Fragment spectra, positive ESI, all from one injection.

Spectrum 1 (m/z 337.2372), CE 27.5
121.1014 : 65 [C9H13+] | 119.0855 : 42 [C9H11+] | 109.1015 : 53 [C8H13+] | 107.0859 : 62 [C8H11+] | 97.1016 : 100 [C7H13+] | 95.0860 : 77 [C7H11+] | 93.0703 : 71 [C7H9+] | 81.0705 : 75 [C6H9+] | 69.0707 : 53 [C5H9+] | 55.0551 : 82 [C4H7+]
Annotation: The ion is C20H33O4+.

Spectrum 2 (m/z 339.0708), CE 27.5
339.0711 : 48 [C15H15O9+ precursor] | 251.0552 : 32 [C12H11O6+ (C3H4O3 lost)] | 233.0445 : 57 [C12H9O5+] | 215.0335 : 29 [C12H7O4+] | 205.0494 : 52 [C11H9O4+] | 203.0338 : 50 [C11H7O4+] | 177.0546 : 100 [C10H9O3+] | 163.0387 : 30 [C9H7O3+] | 155.0338 : 56 [C7H7O4+] | 139.0390 : 100 [C7H7O3+]
Annotation: Likely formula C15H14O9 ([M+H]+, ion C15H15O9+).

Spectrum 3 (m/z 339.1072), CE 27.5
261.0393 : 27 [C13H9O6+ (C3H10O2 lost)] | 237.0392 : 6 [C11H9O6+] | 233.0442 : 5 [C12H9O5+] | 219.0287 : 51 [C11H7O5+] | 207.0290 : 6 [C10H7O5+] | 191.0338 : 6 [C10H7O4+] | 147.0439 : 100 [C9H7O2+] | 119.0493 : 24 [C8H7O+] | 91.0547 : 11 [C7H7+] | 85.0290 : 5 [C4H5O2+]
Annotation: Likely formula C16H18O8 ([M+H]+, ion C16H19O8+).

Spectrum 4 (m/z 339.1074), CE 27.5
311.1273 : 10 | 307.0962 : 9 | 177.0545 : 100 [C10H9O3+] | 165.0910 : 13 [C10H13O2+] | 149.0598 : 11 [C9H9O2+] | 145.0283 : 57 [C9H5O2+] | 137.0960 : 8 [C9H13O+] | 117.0336 : 25 [C8H5O+] | 97.1015 : 8 [C7H13+] | 81.0704 : 9 [C6H9+]
Annotation: The ion is C16H19O8+.

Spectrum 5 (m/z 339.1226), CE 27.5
339.1223 : 100 [C20H19O5+ precursor] | 311.1274 : 86 [C19H19O4+ (CO lost)] | 307.0962 : 76 [C19H15O4+ (CH4O lost)] | 279.1012 : 33 [C18H15O3+ (C2H4O2 lost)] | 264.0780 : 46 [C17H12O3+•] | 251.1065 : 35 [C17H15O2+ (C3H4O3 lost)] | 235.0754 : 30 [C16H11O2+] | 219.0802 : 33 [C16H11O+] | 177.0546 : 36 [C10H9O3+] | 97.1016 : 41
Annotation: The ion is C20H19O5+.

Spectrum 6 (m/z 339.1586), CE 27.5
339.1588 : 100 [C21H23O4+ precursor] | 307.1326 : 55 [C20H19O3+ (CH4O lost)] | 279.1376 : 14 [C19H19O2+ (C2H4O2 lost)] | 275.1063 : 23 [C19H15O2+ (C2H8O2 lost)] | 265.0858 : 30 [C17H13O3+ (C4H10O lost)] | 261.0906 : 16 [C18H13O2+ (C3H10O2 lost)] | 247.1117 : 20 [C18H15O+ (C3H8O3 lost)] | 247.0752 : 13 | 237.0905 : 13 [C16H13O2+] | 185.0958 : 15 [C13H13O+]
Annotation: Tentative composition C21H23O4+.

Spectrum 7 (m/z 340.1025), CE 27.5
178.0499 : 100 [C9H8NO3+] | 132.0445 : 5 [C8H6NO+] | 85.0290 : 6 [C4H5O2+]
Annotation: Likely formula C15H17NO8 ([M+H]+, ion C15H18NO8+).
Candidates for C15H17NO8 [M+H]+, with the chance of each: 6% O=c1[nH]c2ccccc2c(O)c1OC1OC(CO)C(O)C(O)C1O (in silico); 5% O=c1[nH]c2ccccc2c(OC2OC(CO)C(O)C(O)C2O)c1O; 89% something else

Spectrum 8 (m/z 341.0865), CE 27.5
179.0338 : 100 [C9H7O4+] | 151.0390 : 6 [C8H7O3+] | 139.0389 : 19 | 135.0440 : 5 [C8H7O2+] | 133.0284 : 9 [C8H5O2+] | 123.0442 : 12 [C7H7O2+] | 91.0581 : 5
Annotation: Putatively Esculin (C15H16O9, [M+H]+): O=c1ccc2cc(OC3OC(CO)C(O)C(O)C3O)c(O)cc2o1 Ambiguous: Cichoriin (O=c1ccc2cc(O)c(OC3OC(CO)C(O)C(O)C3O)cc2o1) fits too.

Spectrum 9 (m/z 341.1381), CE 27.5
341.1375 : 21 [C20H21O5+ precursor] | 323.1274 : 38 [C20H19O4+ (H2O lost)] | 291.1013 : 60 [C19H15O3+ (CH6O2 lost)] | 271.0964 : 46 [C16H15O4+ (C4H6O lost)] | 270.0886 : 31 [C16H14O4+•] | 263.1064 : 21 [C18H15O2+ (C2H6O3 lost)] | 248.0831 : 26 [C17H12O2+•] | 211.0753 : 23 [C14H11O2+] | 187.0753 : 31 [C12H11O2+] | 137.0597 : 100 [C8H9O2+]
Annotation: The ion is C20H21O5+.

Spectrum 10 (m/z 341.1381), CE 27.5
341.1383 : 25 [C20H21O5+ precursor] | 323.1275 : 43 [C20H19O4+ (H2O lost)] | 291.1014 : 59 [C19H15O3+ (CH6O2 lost)] | 271.0965 : 47 [C16H15O4+ (C4H6O lost)] | 270.0883 : 31 [C16H14O4+•] | 248.0832 : 22 [C17H12O2+•] | 227.0703 : 23 [C14H11O3+] | 211.0754 : 21 [C14H11O2+] | 187.0755 : 31 [C12H11O2+] | 137.0597 : 100 [C8H9O2+]
Annotation: The ion is C20H21O5+.

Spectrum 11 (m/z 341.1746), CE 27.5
341.1742 : 100 [C21H25O4+ precursor] | 309.1478 : 48 [C20H21O3+ (CH4O lost)] | 285.1123 : 25 [C17H17O4+ (C4H8 lost)] | 277.1221 : 20 [C19H17O2+ (C2H8O2 lost)] | 271.0966 : 48 [C16H15O4+ (C5H10 lost)] | 253.0859 : 36 [C16H13O3+ (C5H12O lost)] | 239.0701 : 25 [C15H11O3+] | 227.0698 : 17 [C14H11O3+] | 211.0750 : 23 [C14H11O2+] | 137.0595 : 20 [C8H9O2+]
Annotation: The ion is C21H25O4+.

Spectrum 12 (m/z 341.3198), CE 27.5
341.3198 : 100 [C25H41+ precursor] | 135.1168 : 30 [C10H15+] | 123.1170 : 40 [C9H15+] | 121.1013 : 39 [C9H13+] | 109.1015 : 64 [C8H13+] | 107.0859 : 40 [C8H11+] | 95.0860 : 83 [C7H11+] | 93.0703 : 32 [C7H9+] | 81.0705 : 79 [C6H9+] | 69.0706 : 44 [C5H9+]
Annotation: The ion is C25H41+.

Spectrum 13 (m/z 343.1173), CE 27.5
325.1069 : 100 [C19H17O5+ (H2O lost)] | 307.0963 : 82 [C19H15O4+ (2 H2O lost)] | 293.0806 : 76 [C18H13O4+ (CH6O2 lost)] | 265.0860 : 79 [C17H13O3+ (C2H6O3 lost)] | 250.0624 : 50 [C16H10O3+•] | 233.0600 : 38 [C16H9O2+] | 205.0650 : 49 [C15H9O+] | 201.0542 : 47 [C12H9O3+] | 137.0597 : 88 [C8H9O2+] | 81.0705 : 41 [C6H9+]
Annotation: The ion is C19H19O6+.

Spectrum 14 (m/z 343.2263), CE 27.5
343.2265 : 96 [C22H31O3+ precursor] | 163.1116 : 79 [C11H15O+] | 151.0752 : 58 [C9H11O2+] | 145.1011 : 93 [C11H13+] | 117.0701 : 44 [C9H9+] | 107.0858 : 54 [C8H11+] | 105.0702 : 100 [C8H9+] | 95.0860 : 100 [C7H11+] | 95.0496 : 70 [C6H7O+] | 93.0704 : 92 [C7H9+]
Annotation: The ion is C22H31O3+.

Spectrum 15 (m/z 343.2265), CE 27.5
343.2266 : 89 [C22H31O3+ precursor] | 163.1118 : 74 [C11H15O+] | 151.0753 : 48 [C9H11O2+] | 145.1012 : 95 [C11H13+] | 107.0858 : 62 [C8H11+] | 105.0702 : 93 [C8H9+] | 95.0860 : 100 [C7H11+] | 95.0496 : 67 [C6H7O+] | 93.0704 : 73 [C7H9+] | 91.0547 : 40 [C7H7+]
Annotation: The ion is C22H31O3+.

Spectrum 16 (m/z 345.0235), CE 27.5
345.0237 : 100 [C16H9O9+ precursor] | 301.0340 : 39 [C15H9O7+ (CO2 lost)] | 299.0183 : 39 | 273.0391 : 14 [C14H9O6+ (C2O3 lost)] | 271.0233 : 21 | 255.0287 : 16 | 243.0288 : 18 [C13H7O5+] | 227.0337 : 17 [C13H7O4+] | 215.0338 : 15 [C12H7O4+] | 199.0388 : 15 [C12H7O3+]
Annotation: The ion is C16H9O9+.

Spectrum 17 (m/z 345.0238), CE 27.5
345.0237 : 100 [C16H9O9+ precursor] | 327.0134 : 15 | 301.0340 : 40 [C15H9O7+ (CO2 lost)] | 299.0185 : 44 | 271.0235 : 21 | 255.0286 : 18 | 243.0288 : 19 [C13H7O5+] | 227.0338 : 15 [C13H7O4+] | 215.0338 : 16 [C12H7O4+] | 199.0389 : 17 [C12H7O3+]
Annotation: The ion is C16H9O9+.

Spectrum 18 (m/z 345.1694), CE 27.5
327.1236 : 11 | 285.1116 : 15 [C17H17O4+ (C3H8O lost)] | 253.0858 : 8 | 183.0652 : 100 [C9H11O4+] | 177.1637 : 14 [C13H21+] | 165.0548 : 34 [C9H9O3+] | 163.0751 : 16 [C10H11O2+] | 137.0596 : 86 [C8H9O2+] | 133.0646 : 12 [C9H9O+] | 122.0363 : 9
Annotation: The ion is C20H25O5+.
Candidates, with the chance of each: 20% Secoisolariciresinol, COc1cc(CC(CO)C(CO)Cc2ccc(O)c(OC)c2)ccc1O as [M+H-H2O]+; 7% COc1cc(CCC(=O)CC(O)CCc2ccc(O)cc2)ccc1O as [M+H]+; 7% 3,4-Divanillyltetrahydrofuran, COc1cc(CC2COCC2Cc2ccc(O)c(OC)c2)ccc1O as [M+H]+; 5% COc1cc(CCC(=O)CCCCc2ccc(O)c(O)c2)ccc1O as [M+H]+; 61% something else

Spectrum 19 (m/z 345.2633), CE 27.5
345.2634 : 49 [C19H37O5+ precursor] | 327.2526 : 48 [C19H35O4+ (H2O lost)] | 109.1015 : 37 [C8H13+] | 95.0860 : 97 [C7H11+] | 93.0704 : 32 [C7H9+] | 83.0861 : 56 [C6H11+] | 81.0705 : 100 [C6H9+] | 69.0706 : 100 [C5H9+] | 67.0550 : 78 [C5H7+] | 55.0551 : 83 [C4H7+]
Annotation: The ion is C19H37O5+.

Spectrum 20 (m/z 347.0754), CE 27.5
347.0757 : 100 [C17H15O8+ precursor] | 331.0445 : 9 [C16H11O8+ (CH4 lost)] | 303.0495 : 6 [C15H11O7+ (C2H4O lost)] | 287.0547 : 13 [C15H11O6+ (C2H4O2 lost)] | 286.0469 : 8 [C15H10O6+•] | 258.0522 : 9 [C14H10O5+•] | 165.0182 : 4 [C8H5O4+] | 153.0544 : 6 [C8H9O3+] | 153.0181 : 13 [C7H5O4+] | 139.0389 : 6 [C7H7O3+]
Annotation: C17H14O8, seen as [M+H]+. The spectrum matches Syringetin, Oc1c(-c2cc(OC)c(O)c(OC)c2)oc2cc(O)cc(O)c2c1=O (MSI level 2).

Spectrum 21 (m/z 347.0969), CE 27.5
191.0335 : 7 | 185.0445 : 25 [C8H9O5+] | 181.0501 : 9 [C9H9O4+] | 167.0339 : 34 [C8H7O4+] | 163.0389 : 9 [C9H7O3+] | 151.0387 : 7 [C8H7O3+] | 139.0389 : 100 [C7H7O3+] | 97.0285 : 6 [C5H5O2+] | 85.0289 : 7 [C4H5O2+] | 69.9388 : 10
Annotation: Likely formula C14H18O10 ([M+H]+, ion C14H19O10+).

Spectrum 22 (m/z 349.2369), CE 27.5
275.2003 : 69 [C18H27O2+ (C3H6O2 lost)] | 133.1011 : 60 [C10H13+] | 105.0702 : 100 [C8H9+] | 95.0860 : 64 [C7H11+] | 93.0703 : 65 [C7H9+] | 91.0547 : 82 [C7H7+] | 81.0705 : 95 [C6H9+] | 79.0548 : 71 [C6H7+] | 69.0706 : 79 [C5H9+] | 67.0550 : 83 [C5H7+]
Annotation: The ion is C21H33O4+.
Candidates for C21H34O5 [M+H-H2O]+, with the chance of each: 38% CCC=CCC1C(=O)C=CC1CCCCCCCC(=O)OCC(O)CO; 62% something else

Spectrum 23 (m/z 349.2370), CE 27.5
349.2375 : 25 [C21H33O4+ precursor] | 219.1742 : 100 [C15H23O+] | 119.0857 : 30 [C9H11+] | 105.0702 : 36 [C8H9+] | 93.0704 : 40 [C7H9+] | 91.0547 : 46 [C7H7+] | 81.0705 : 32 [C6H9+] | 79.0548 : 31 [C6H7+] | 67.0550 : 37 [C5H7+] | 57.0343 : 44 [C3H5O+]
Annotation: The ion is C21H33O4+.

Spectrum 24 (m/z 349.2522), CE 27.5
349.2517 : 54 [C25H33O+ precursor] | 145.1009 : 66 [C11H13+] | 131.0855 : 57 [C10H11+] | 121.1012 : 74 [C9H13+] | 119.0857 : 90 [C9H11+] | 105.0702 : 100 [C8H9+] | 93.0703 : 85 [C7H9+] | 91.0547 : 54 [C7H7+] | 81.0705 : 64 [C6H9+] | 67.0550 : 53 [C5H7+]
Annotation: The ion is C25H33O+.
Candidates, with the chance of each: 9% CC(C=O)=CC=CC=C(C)C=CC=C(C)C=CC1C(C)=CC(O)CC1(C)C as [M+H-H2O]+; 4% CC(C=O)=CC=CC=C(C)C=CC=C(C)C=CC1C(C)=CC=CC1(C)C as [M+H]+ (in silico); 3% CC(C)=CC=CC(C)=CC=CC(C)=CC=CC=C(C)C=CC=C(C)C=O as [M+H]+ (in silico); 84% something else

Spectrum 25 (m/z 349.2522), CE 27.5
349.2517 : 54 [C25H33O+ precursor] | 145.1009 : 66 [C11H13+] | 131.0855 : 57 [C10H11+] | 121.1012 : 74 [C9H13+] | 119.0857 : 90 [C9H11+] | 105.0702 : 100 [C8H9+] | 93.0703 : 85 [C7H9+] | 91.0547 : 54 [C7H7+] | 81.0705 : 64 [C6H9+] | 67.0550 : 53 [C5H7+]
Annotation: The ion is C25H33O+.
Candidates, with the chance of each: 9% CC(C=O)=CC=CC=C(C)C=CC=C(C)C=CC1C(C)=CC(O)CC1(C)C as [M+H-H2O]+; 4% CC(C=O)=CC=CC=C(C)C=CC=C(C)C=CC1C(C)=CC=CC1(C)C as [M+H]+ (in silico); 3% CC(C)=CC=CC(C)=CC=CC(C)=CC=CC=C(C)C=CC=C(C)C=O as [M+H]+ (in silico); 84% something else

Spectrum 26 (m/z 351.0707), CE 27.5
199.0599 : 5 [C9H11O5+] | 167.0339 : 7 [C8H7O4+] | 153.0182 : 100 [C7H5O4+] | 143.0338 : 11 [C6H7O4+] | 139.0390 : 14 [C7H7O3+] | 125.0234 : 5 [C6H5O3+] | 79.0183 : 11 [C5H3O+]
Annotation: Likely formula C16H14O9 ([M+H]+, ion C16H15O9+).

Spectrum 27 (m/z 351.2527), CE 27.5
277.2162 : 40 [C18H29O2+ (C3H6O2 lost)] | 179.1431 : 100 [C12H19O+] | 135.1168 : 41 [C10H15+] | 95.0860 : 42 [C7H11+] | 93.0704 : 65 [C7H9+] | 91.0547 : 41 [C7H7+] | 81.0705 : 63 [C6H9+] | 79.0549 : 50 [C6H7+] | 71.0863 : 50 [C5H11+] | 67.0550 : 56 [C5H7+]
Annotation: The ion is C21H35O4+.

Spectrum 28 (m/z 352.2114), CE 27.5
317.1742 : 26 [C19H25O4+ (H2O + NH3 lost)] | 285.1487 : 18 [C18H21O3+ (CH9NO2 lost)] | 257.1532 : 29 [C17H21O2+ (C2H9NO3 lost)] | 233.0797 : 19 | 201.0911 : 13 | 195.0651 : 80 [C10H11O4+] | 173.0599 : 22 [C11H9O2+] | 163.0389 : 100 [C9H7O3+] | 135.0440 : 73 [C8H7O2+] | 107.0494 : 18 [C7H7O+]
Annotation: Likely formula C19H26O5 ([M+NH4]+, ion C19H30NO5+).

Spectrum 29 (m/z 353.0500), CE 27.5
317.0290 : 21 [C15H9O8+ (2 H2O lost)] | 291.0496 : 100 [C14H11O7+ (CH2O3 lost)] | 289.0340 : 81 [C14H9O7+ (CH2O2 + H2O lost)] | 273.0393 : 36 [C14H9O6+ (CH4O4 lost)] | 261.0395 : 19 [C13H9O6+ (C2H4O4 lost)] | 245.0445 : 33 [C13H9O5+] | 233.0444 : 38 [C12H9O5+] | 217.0495 : 33 [C12H9O4+] | 205.0495 : 21 [C11H9O4+] | 121.0287 : 13 [C7H5O2+]
Annotation: Likely formula C15H12O10 ([M+H]+, ion C15H13O10+).

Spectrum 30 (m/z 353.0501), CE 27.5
317.0291 : 28 [C15H9O8+ (2 H2O lost)] | 291.0498 : 100 [C14H11O7+ (CH2O3 lost)] | 289.0342 : 77 [C14H9O7+ (CH2O2 + H2O lost)] | 273.0393 : 35 [C14H9O6+ (CH4O4 lost)] | 261.0393 : 25 [C13H9O6+ (C2H4O4 lost)] | 245.0444 : 31 [C13H9O5+] | 233.0446 : 38 [C12H9O5+] | 217.0497 : 29 [C12H9O4+] | 205.0498 : 23 [C11H9O4+] | 121.0286 : 16 [C7H5O2+]
Annotation: The ion is C15H13O10+.

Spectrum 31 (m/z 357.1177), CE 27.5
137.0596 : 100 [C8H9O2+] | 122.0364 : 5
Annotation: The ion is C16H21O9+.

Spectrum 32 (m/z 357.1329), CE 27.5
339.1222 : 34 [C20H19O5+ (H2O lost)] | 321.1122 : 58 [C20H17O4+ (2 H2O lost)] | 307.0964 : 71 [C19H15O4+ (CH6O2 lost)] | 289.0859 : 44 [C19H13O3+ (CH8O3 lost)] | 261.0911 : 32 [C18H13O2+ (C2H8O4 lost)] | 247.0751 : 27 [C17H11O2+] | 219.0803 : 27 [C16H11O+] | 165.0547 : 36 [C9H9O3+] | 161.0599 : 26 [C10H9O2+] | 137.0596 : 100 [C8H9O2+]
Annotation: Likely formula C20H20O6 ([M+H]+, ion C20H21O6+).
Candidates for C20H20O6 [M+H]+, with the chance of each: 43% Balanophonin, COc1cc(C2Oc3c(OC)cc(C=CC=O)cc3C2CO)ccc1O; 4% COc1cc2c(cc1O)-c1c(OC)cc(C=CC=O)cc1C(CO)C2O; 53% something else

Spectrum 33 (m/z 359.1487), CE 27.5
327.1225 : 95 [C19H19O5+ (CH4O lost)] | 309.1118 : 22 [C19H17O4+ (CH6O2 lost)] | 285.1121 : 100 [C17H17O4+ (C3H6O2 lost)] | 267.1015 : 26 [C17H15O3+ (C3H8O3 lost)] | 253.0858 : 63 [C16H13O3+] | 225.0911 : 36 [C15H13O2+] | 221.0599 : 34 | 193.0646 : 22 [C14H9O+] | 161.0597 : 36 [C10H9O2+] | 137.0596 : 35 [C8H9O2+]
Annotation: Likely formula C20H22O6 ([M+H]+, ion C20H23O6+).

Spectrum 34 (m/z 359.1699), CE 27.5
197.1172 : 100 [C11H17O3+] | 179.1066 : 38 [C11H15O2+] | 161.0963 : 11 [C11H13O+] | 135.1168 : 21 [C10H15+] | 133.1013 : 19 [C10H13+] | 107.0859 : 21 [C8H11+] | 105.0702 : 8 [C8H9+] | 97.0288 : 8 [C5H5O2+] | 93.0704 : 8 [C7H9+] | 85.0290 : 26 [C4H5O2+]
Annotation: Likely formula C17H26O8 ([M+H]+, ion C17H27O8+).
Candidates for C17H26O8 [M+H]+, with the chance of each: 38% CC1(C)CC(OC2OC(CO)C(O)C(O)C2O)CC2(C)OC(=O)C=C12; 62% something else

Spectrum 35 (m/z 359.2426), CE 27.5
341.2328 : 42 [C19H33O5+ (H2O lost)] | 249.1849 : 100 [C16H25O2+] | 121.1014 : 55 [C9H13+] | 107.0858 : 45 [C8H11+] | 95.0860 : 42 [C7H11+] | 93.0704 : 62 [C7H9+] | 91.0547 : 47 [C7H7+] | 81.0705 : 49 [C6H9+] | 79.0549 : 49 [C6H7+] | 67.0550 : 52 [C5H7+]
Annotation: The ion is C19H35O6+.

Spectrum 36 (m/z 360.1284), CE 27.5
181.0495 : 8 [C9H9O4+] | 165.0546 : 55 [C9H9O3+] | 163.0390 : 17 [C9H7O3+] | 147.0439 : 100 [C9H7O2+] | 145.0494 : 4 | 119.0493 : 25 [C8H7O+] | 91.0546 : 7 [C7H7+] | 85.0290 : 14 [C4H5O2+]
Annotation: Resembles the [M+NH4]+ spectrum of a known compound (O=C(C=Cc1ccc(O)cc1)OCC1OC(O)C(OC2OC(CO)C(O)C(O)C2O)C(O)C1O, m/z 506.1868); the precursor differs by -C6H10O4. So [M+NH4]+ of C15H18O9. The scaffold is a hypothesis.

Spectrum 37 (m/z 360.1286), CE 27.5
181.0493 : 13 [C9H9O4+] | 165.0546 : 52 [C9H9O3+] | 163.0388 : 47 [C9H7O3+] | 147.0439 : 100 [C9H7O2+] | 145.0495 : 6 [C6H9O4+] | 135.0441 : 5 | 119.0492 : 25 [C8H7O+] | 97.0288 : 5 [C5H5O2+] | 91.0546 : 9 [C7H7+] | 85.0291 : 18 [C4H5O2+]
Annotation: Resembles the [M+NH4]+ spectrum of Glucopyranoside, beta-L-fructofuranosyl 6-O-[(2E)-3-(4-hydroxyphenyl)-1-oxo-2-propen-1-yl]- (O=C(C=Cc1ccc(O)cc1)OCC1OC(OC2(CO)OC(CO)C(O)C2O)C(O)C(O)C1O, m/z 506.1868); the precursor differs by -C6H10O4. Likely C15H18O9, observed as [M+NH4]+. The scaffold is a hypothesis.

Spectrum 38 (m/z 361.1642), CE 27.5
285.1118 : 36 [C17H17O4+ (C3H8O2 lost)] | 189.0909 : 96 [C12H13O2+] | 181.0858 : 100 [C10H13O3+] | 167.0705 : 67 [C9H11O3+] | 163.0753 : 34 [C10H11O2+] | 161.0597 : 60 [C10H9O2+] | 137.0596 : 30 [C8H9O2+] | 129.0698 : 31 [C10H9+] | 107.0495 : 45 [C7H7O+] | 91.0547 : 35 [C7H7+]
Annotation: The ion is C20H25O6+.

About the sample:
Species named by the depositors: Morella rubra
Acquired on: Q Exactive
Study: Reference metabolome of Morella rubra, several tissues, redundant spectra removed
